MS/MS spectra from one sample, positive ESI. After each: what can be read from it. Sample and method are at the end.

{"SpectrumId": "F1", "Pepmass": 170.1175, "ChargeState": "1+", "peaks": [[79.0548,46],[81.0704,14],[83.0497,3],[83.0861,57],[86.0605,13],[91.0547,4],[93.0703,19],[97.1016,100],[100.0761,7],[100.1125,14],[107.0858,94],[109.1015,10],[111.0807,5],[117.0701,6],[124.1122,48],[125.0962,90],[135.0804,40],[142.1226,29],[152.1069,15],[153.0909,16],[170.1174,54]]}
Composition C9H16NO2+; not identified further. Possibly formed in the source. Estimated probability 1.00. Retention 333 s.
Annotated peaks: 170.1174: precursor; 153.0909: C9H13O2+ loss of NH3; 152.1069: C9H14NO+ loss of H2O; 142.1226: C8H16NO+ loss of CO; 135.0804: C9H11O+ loss of H2O + NH3; 125.0962: C8H13O+ loss of CH3NO; 124.1122: C8H14N+ loss of CH2O2; 117.0701: C9H9+ loss of 2 H2O + NH3; 111.0807: C7H11O+ loss of C2H5NO; 109.1015: C8H13+ loss of CH3NO2; 107.0858: C8H11+ loss of CH5NO2; 100.1125: C6H14N+ loss of C3H2O2; 100.0761: C5H10NO+ loss of C4H6O; 97.1016: C7H13+ loss of C2H3NO2; 93.0703: C7H9+ loss of C2H7NO2; 86.0605: C4H8NO+ loss of C5H8O; 83.0861: C6H11+ loss of C3H5NO2; 81.0704: C6H9+ loss of C3H7NO2; 79.0548: C6H7+ loss of C3H9NO2

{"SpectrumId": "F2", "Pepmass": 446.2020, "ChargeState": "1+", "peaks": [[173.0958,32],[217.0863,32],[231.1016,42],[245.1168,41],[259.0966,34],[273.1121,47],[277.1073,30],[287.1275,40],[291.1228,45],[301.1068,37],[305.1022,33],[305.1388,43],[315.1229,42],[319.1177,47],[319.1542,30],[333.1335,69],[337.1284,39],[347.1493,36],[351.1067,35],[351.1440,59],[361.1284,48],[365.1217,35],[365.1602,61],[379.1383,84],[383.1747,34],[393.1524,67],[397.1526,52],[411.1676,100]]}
Likely formula C20H28O10 ([M+NH4]+, ion C20H32NO10+). Estimated probability 0.91. Retention 346 s.
Annotated peaks: 411.1676: C20H27O9+ loss of H2O + NH3; 365.1602: C19H25O7+ loss of CH7NO3; 361.1284: C19H21O7+ loss of CH11NO3; 351.1440: C18H23O7+ loss of C2H9NO3; 347.1493: C19H23O6+ loss of CH9NO4; 337.1284: C17H21O7+; 333.1335: C18H21O6+; 319.1542: C18H23O5+; 319.1177: C17H19O6+; 315.1229: C18H19O5+; 305.1388: C17H21O5+; 231.1016: C14H15O3+; 217.0863: C13H13O3+; 173.0958: C12H13O+

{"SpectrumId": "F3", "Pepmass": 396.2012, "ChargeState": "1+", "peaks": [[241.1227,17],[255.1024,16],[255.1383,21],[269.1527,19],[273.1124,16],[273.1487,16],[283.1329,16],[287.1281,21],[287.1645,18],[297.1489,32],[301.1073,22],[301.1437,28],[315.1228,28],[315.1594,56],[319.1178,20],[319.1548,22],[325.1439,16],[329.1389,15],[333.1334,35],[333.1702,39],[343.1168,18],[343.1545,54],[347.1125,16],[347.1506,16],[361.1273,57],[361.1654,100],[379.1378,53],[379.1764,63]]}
Likely formula C20H26O7 ([M+NH4]+, ion C20H30NO7+). Estimated probability 0.96. Retention 355 s.
Annotated peaks: 379.1764: C20H27O7+ loss of NH3; 361.1654: C20H25O6+ loss of H2O + NH3; 347.1506: C19H23O6+ loss of CH7NO; 343.1545: C20H23O5+ loss of 2 H2O + NH3; 333.1702: C19H25O5+ loss of CH5NO2; 333.1334: C18H21O6+ loss of C2H9NO; 329.1389: C19H21O5+ loss of CH9NO2; 325.1439: C20H21O4+ loss of H9NO3; 319.1548: C18H23O5+ loss of C2H7NO2; 319.1178: C17H19O6+ loss of C3H11NO; 315.1594: C19H23O4+ loss of CH7NO3; 315.1228: C18H19O5+ loss of C2H11NO2; 301.1437: C18H21O4+ loss of C2H9NO3; 301.1073: C17H17O5+ loss of C3H13NO2; 297.1489: C19H21O3+ loss of CH9NO4; 287.1645: C18H23O3+; 287.1281: C17H19O4+; 283.1329: C18H19O3+; 273.1487: C17H21O3+; 255.1383: C17H19O2+

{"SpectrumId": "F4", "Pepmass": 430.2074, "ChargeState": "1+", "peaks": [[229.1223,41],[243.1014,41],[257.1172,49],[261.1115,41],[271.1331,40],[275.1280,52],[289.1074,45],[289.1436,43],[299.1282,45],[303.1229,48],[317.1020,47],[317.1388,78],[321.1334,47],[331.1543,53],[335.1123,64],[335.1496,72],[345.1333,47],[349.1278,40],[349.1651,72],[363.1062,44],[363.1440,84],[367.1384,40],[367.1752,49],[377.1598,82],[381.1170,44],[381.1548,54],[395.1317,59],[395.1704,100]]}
Likely formula C20H28O9 ([M+NH4]+, ion C20H32NO9+). Estimated probability 0.95. Retention 361 s.
Annotated peaks: 395.1704: C20H27O8+ loss of H2O + NH3; 381.1548: C19H25O8+ loss of CH7NO; 377.1598: C20H25O7+ loss of 2 H2O + NH3; 367.1752: C19H27O7+ loss of CH5NO2; 363.1440: C19H23O7+ loss of CH9NO2; 349.1651: C19H25O6+ loss of CH7NO3; 345.1333: C19H21O6+ loss of CH11NO3; 335.1496: C18H23O6+ loss of C2H9NO3; 331.1543: C19H23O5+ loss of CH9NO4; 321.1334: C17H21O6+; 317.1388: C18H21O5+; 317.1020: C17H17O6+; 303.1229: C17H19O5+; 299.1282: C18H19O4+; 289.1436: C17H21O4+; 271.1331: C17H19O3+; 229.1223: C15H17O2+

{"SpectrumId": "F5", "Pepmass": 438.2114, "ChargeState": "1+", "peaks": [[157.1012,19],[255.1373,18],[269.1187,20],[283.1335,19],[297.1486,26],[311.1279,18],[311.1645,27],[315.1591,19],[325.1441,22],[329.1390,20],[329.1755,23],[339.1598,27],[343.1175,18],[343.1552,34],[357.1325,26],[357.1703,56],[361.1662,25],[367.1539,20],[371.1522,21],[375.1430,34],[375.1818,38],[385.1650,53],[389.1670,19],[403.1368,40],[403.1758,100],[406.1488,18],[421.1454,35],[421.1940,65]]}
Likely formula C22H28O8 ([M+NH4]+, ion C22H32NO8+). Estimated probability 0.95. Retention 363 s.
Annotated peaks: 403.1758: C22H27O7+ loss of H2O + NH3; 385.1650: C22H25O6+ loss of 2 H2O + NH3; 375.1818: C21H27O6+ loss of CH5NO2; 367.1539: C22H23O5+ loss of H9NO3; 361.1662: C20H25O6+ loss of C2H7NO2; 357.1703: C21H25O5+ loss of CH7NO3; 343.1552: C20H23O5+ loss of C2H9NO3; 343.1175: C19H19O6+ loss of C3H13NO2; 339.1598: C21H23O4+ loss of CH9NO4; 329.1755: C20H25O4+; 329.1390: C19H21O5+; 325.1441: C20H21O4+; 315.1591: C19H23O4+; 311.1645: C20H23O3+; 311.1279: C19H19O4+; 297.1486: C19H21O3+; 157.1012: C12H13+

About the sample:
Source given for the study: environmental samples
Mass spectrometer: Q Exactive
Extract: solid-phase extraction, PPL cartridge
Material: seawater dissolved organic matter
Setting: California Current Ecosystem, open ocean
Project: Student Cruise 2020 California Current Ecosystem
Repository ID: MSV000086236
